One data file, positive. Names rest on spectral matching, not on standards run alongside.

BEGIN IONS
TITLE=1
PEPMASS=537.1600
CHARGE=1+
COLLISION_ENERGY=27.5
69.0342 10 C4H5O+
85.0290 13 C4H5O2+
97.0288 5 C5H5O2+
205.0494 10 C11H9O4+
283.0961 3
321.0753 6
339.0858 100 C19H15O6+ loss of C6H14O7
357.0964 55 C19H17O7+ loss of C6H12O6
375.1070 42 C19H19O8+ loss of C6H10O5
519.1498 13 C25H27O12+ loss of H2O
537.1599 73 C25H29O13+ (precursor)
END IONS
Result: The ion is C25H29O13+. Confidence 0.99.

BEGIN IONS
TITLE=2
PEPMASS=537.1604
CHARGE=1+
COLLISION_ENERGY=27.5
69.0342 9 C4H5O+
85.0290 16 C4H5O2+
97.0288 6 C5H5O2+
127.0391 5 C6H7O3+
299.0554 4
327.0507 5 C17H11O7+
329.0650 6 C17H13O7+
341.0653 16 C18H13O7+ loss of C7H16O6
342.0731 37 C18H14O7+•
357.0966 52 C19H17O7+ loss of C6H12O6
375.1072 100 C19H19O8+ loss of C6H10O5
END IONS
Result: Likely formula C25H28O13 ([M+H]+, ion C25H29O13+). Confidence 0.98.

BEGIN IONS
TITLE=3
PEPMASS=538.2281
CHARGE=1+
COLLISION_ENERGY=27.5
53.0394 3
57.0343 5 C3H5O+
61.0292 4
69.0342 21 C4H5O+
73.0290 3
81.0341 11 C5H5O+
81.0704 4 C6H9+
85.0290 52 C4H5O2+
93.0704 3
95.0495 3
95.0860 4
97.0289 16 C5H5O2+
99.0446 4
109.0287 10 C6H5O2+
121.0650 5 C8H9O+
123.0442 100 C7H7O2+
127.0391 19 C6H7O3+
145.0495 8 C6H9O4+
147.0440 14 C9H7O2+
149.0597 22 C9H9O2+
151.0391 3
163.0753 28 C10H11O2+
165.0549 3
177.0915 8 C11H13O2+
201.0545 5 C12H9O3+
205.0858 61 C12H13O3+
271.0599 12 C15H11O5+
341.1380 94 C20H21O5+ loss of C6H15NO6
503.1910 41 C26H31O10+ loss of H2O + NH3
END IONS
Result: Likely formula C26H32O11 ([M+NH4]+, ion C26H36NO11+). Confidence 0.99.

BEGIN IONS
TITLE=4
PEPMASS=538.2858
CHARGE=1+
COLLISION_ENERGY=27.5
55.0551 10 C4H7+
57.0343 4
61.0292 3
69.0343 8 C4H5O+
70.0659 5
73.0291 15 C3H5O2+
81.0705 3
83.0498 10 C5H7O+
83.0861 9 C6H11+
85.0290 15 C4H5O2+
95.0496 19 C6H7O+
97.0289 12 C5H5O2+
99.0446 5 C5H7O2+
107.0859 5 C8H11+
109.0652 4
109.1015 8 C8H13+
112.0762 3
115.0391 5 C5H7O3+
121.1014 3
127.0391 7 C6H7O3+
133.0496 5 C5H9O4+
133.1012 6 C10H13+
138.0549 37
145.0493 5 C6H9O4+
147.0439 4 C9H7O2+
151.1118 14 C10H15O+
153.0909 8 C9H13O2+
167.1431 18 C11H19O+
191.1430 5 C13H19O+
207.0650 4
209.1535 100 C13H21O2+
227.1642 9 C13H23O3+
341.1955 4
382.0909 3
484.1205 7
502.1311 7
END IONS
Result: The ion is C24H44NO12+. Confidence 1.00.

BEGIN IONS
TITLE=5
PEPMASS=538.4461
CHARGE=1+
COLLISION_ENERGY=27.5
55.0551 7 C4H7+
57.0708 8 C4H9+
62.0609 31 C2H8NO+
67.0550 5 C5H7+
69.0706 14 C5H9+
71.0863 7 C5H11+
81.0705 13 C6H9+
83.0860 6 C6H11+
85.1016 4
91.0550 4 C7H7+
93.0703 8 C7H9+
95.0860 14 C7H11+
97.1016 7 C7H13+
105.0702 7 C8H9+
107.0859 9 C8H11+
109.1013 9 C8H13+
119.0857 8 C9H11+
121.1012 7 C9H13+
123.1173 4 C9H15+
131.0858 7 C10H11+
133.1012 10 C10H13+
135.1167 5 C10H15+
145.1013 10 C11H13+
147.1167 7 C11H15+
149.1321 4
159.1167 5 C12H15+
173.0962 5 C12H13O+
173.1322 4
409.3453 5 C29H45O+ loss of C3H15NO4
427.3577 11 C29H47O2+ loss of C3H13NO3
452.3879 4
470.3991 23 C31H52NO2+ loss of CH8O3
488.4097 100 C31H54NO3+ loss of CH6O2
506.4205 31 C31H56NO4+ loss of CH4O
520.4391 6
538.4468 27 C32H60NO5+ (precursor)
END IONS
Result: The ion is C32H60NO5+. Confidence 1.00.

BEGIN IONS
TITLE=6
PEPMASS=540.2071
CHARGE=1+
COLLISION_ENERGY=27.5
91.0547 11 C7H7+
119.0493 25 C8H7O+
147.0439 25 C9H7O2+
175.0388 54 C10H7O3+
207.0650 100 C11H11O4+
292.1538 89 C16H22NO4+
END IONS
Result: The ion is C25H34NO12+. Confidence 0.99.

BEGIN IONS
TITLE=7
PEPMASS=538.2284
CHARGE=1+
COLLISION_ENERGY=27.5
57.0343 4 C3H5O+
61.0292 6 C2H5O2+
67.0549 3
69.0343 22 C4H5O+
73.0291 3
81.0341 11 C5H5O+
81.0706 4
85.0290 56 C4H5O2+
95.0498 4 C6H7O+
97.0289 16 C5H5O2+
99.0445 4
109.0287 10 C6H5O2+
121.0650 4 C8H9O+
123.0442 100 C7H7O2+
127.0391 17 C6H7O3+
145.0494 7 C6H9O4+
147.0441 12 C9H7O2+
149.0597 22 C9H9O2+
151.0388 5 C8H7O3+
163.0754 33 C10H11O2+
165.0546 4
175.0754 3
177.0910 8 C11H13O2+
187.0752 3
189.0913 4
205.0859 61 C12H13O3+
271.0601 7 C15H11O5+
299.1281 3
341.1382 94 C20H21O5+ loss of C6H15NO6
503.1908 42 C26H31O10+ loss of H2O + NH3
END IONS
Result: Likely formula C26H32O11 ([M+NH4]+, ion C26H36NO11+). Confidence 0.99.

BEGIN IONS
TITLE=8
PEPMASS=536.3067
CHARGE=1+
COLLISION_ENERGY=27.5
55.0552 5 C4H7+
67.0550 5 C5H7+
69.0343 5 C4H5O+
69.0706 9 C5H9+
70.0658 6
71.0499 14 C4H7O+
72.0815 13
79.0549 9 C6H7+
81.0705 13 C6H9+
83.0497 6 C5H7O+
85.0290 25 C4H5O2+
91.0546 16 C7H7+
93.0704 17 C7H9+
95.0860 25 C7H11+
97.0288 7 C5H5O2+
99.0808 6 C6H11O+
105.0703 47 C8H9+
107.0859 26 C8H11+
119.0494 9 C8H7O+
119.0858 57 C9H11+
121.1013 7 C9H13+
127.0392 8 C6H7O3+
129.0544 9 C6H9O3+
133.1013 61 C10H13+
135.1169 39 C10H15+
147.0442 23 C9H7O2+
147.1167 6 C11H15+
175.0391 6 C10H7O3+
175.1482 100 C13H19+
193.1586 18 C13H21O+
207.0651 16 C11H11O4+
375.1094 12
470.1166 6
482.1159 8
500.1266 8
536.3091 13 C25H46NO11+ (precursor)
END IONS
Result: Likely formula C25H42O11 ([M+NH4]+, ion C25H46NO11+). Confidence 0.99.

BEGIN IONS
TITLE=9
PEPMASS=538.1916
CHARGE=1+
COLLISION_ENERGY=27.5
65.0394 4 C5H5+
69.0341 3
70.0657 3
72.0815 6 C4H10N+
79.0549 8 C6H7+
81.0343 5 C5H5O+
85.0291 6 C4H5O2+
91.0547 19 C7H7+
92.0499 7 C6H6N+
95.0496 4
96.0815 7 C6H10N+
97.0288 4 C5H5O2+
106.0655 43 C7H8N+
107.0498 4 C7H7O+
108.0811 7 C7H10N+
109.0289 4 C6H5O2+
119.0495 31 C8H7O+
123.0680 7
124.0759 30 C7H10NO+
134.0601 30 C8H8NO+
136.0757 5 C8H10NO+
147.0441 38 C9H7O2+
152.0706 81 C8H10NO2+
170.0812 58 C8H12NO3+
175.0390 50 C10H7O3+
195.1016 9 C11H15O3+
207.0652 100 C11H11O4+
332.1336 11 C14H22NO8+
369.1178 5 C17H21O9+ loss of C8H11NO3
520.1809 28 C25H30NO11+ loss of H2O
538.1912 72 C25H32NO12+ (precursor)
END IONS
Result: The ion is C25H32NO12+. Confidence 0.99.

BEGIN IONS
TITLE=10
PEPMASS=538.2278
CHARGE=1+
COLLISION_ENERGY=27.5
69.0343 5
85.0290 6 C4H5O2+
91.0547 5
97.0288 4
105.0702 5
127.0390 5
133.0647 4 C9H9O+
137.0597 100 C8H9O2+
147.0440 12 C9H7O2+
149.0599 5 C9H9O2+
161.0596 17 C10H9O2+
175.0753 27 C11H11O2+
187.0751 6 C12H11O2+
191.0855 4 C15H11+
193.0858 7 C11H13O3+
199.0753 4 C13H11O2+
205.0495 10
205.0849 3
206.0531 7
219.0804 7 C16H11O+
251.1066 11 C17H15O2+
279.1014 10 C18H15O3+
291.1005 4
311.1275 31 C19H19O4+
322.0783 5
323.1273 10
329.1371 5
340.0892 9
341.1379 13 C20H21O5+ loss of C6H15NO6
357.0966 4
358.0999 10
375.1078 6
376.1113 17
472.1213 5
484.1217 8
502.1324 6
END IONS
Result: Level 3: C26H32O11 | [M+NH4]+ | Dehydrodiconiferyl alcohol 4-O-beta-D-glucopyranoside or isomer | COc1cc(C2Oc3c(OC)cc(C=CCO)cc3C2CO)ccc1OC1OC(CO)C(O)C(O)C1O. Compound class: 2-arylbenzofuran flavonoids. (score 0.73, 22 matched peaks).

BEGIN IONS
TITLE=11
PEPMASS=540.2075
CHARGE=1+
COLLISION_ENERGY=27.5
91.0548 10 C7H7+
119.0494 22 C8H7O+
127.0392 3
147.0441 22 C9H7O2+
175.0390 46 C10H7O3+
207.0652 100 C11H11O4+
292.1542 64 C16H22NO4+
END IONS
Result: The ion is C25H34NO12+. Confidence 0.99.

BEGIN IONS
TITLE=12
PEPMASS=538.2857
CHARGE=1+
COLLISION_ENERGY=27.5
55.0551 3
67.0550 3
69.0342 5 C4H5O+
71.0499 4 C4H7O+
73.0291 9 C3H5O2+
83.0497 5 C5H7O+
83.0861 5 C6H11+
85.0290 9 C4H5O2+
93.0703 3
95.0496 100 C6H7O+
97.0288 6 C5H5O2+
99.0445 17 C5H7O2+
107.0859 6 C8H11+
109.0652 3
109.1015 3
125.0961 4
127.0390 5 C6H7O3+
133.1012 7 C10H13+
151.1117 10 C10H15O+
153.0909 22 C9H13O2+
167.1430 6 C11H19O+
173.1325 4 C13H17+
191.1426 4 C13H19O+
209.1535 65 C13H21O2+
251.1641 4 C15H23O3+
335.1849 5
341.1964 4
371.2060 4
END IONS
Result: Likely formula C24H40O12 ([M+NH4]+, ion C24H44NO12+). Confidence 0.97.

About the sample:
Species named by the depositors: Ormosia hosiei
Instrument: Q Exactive
Study: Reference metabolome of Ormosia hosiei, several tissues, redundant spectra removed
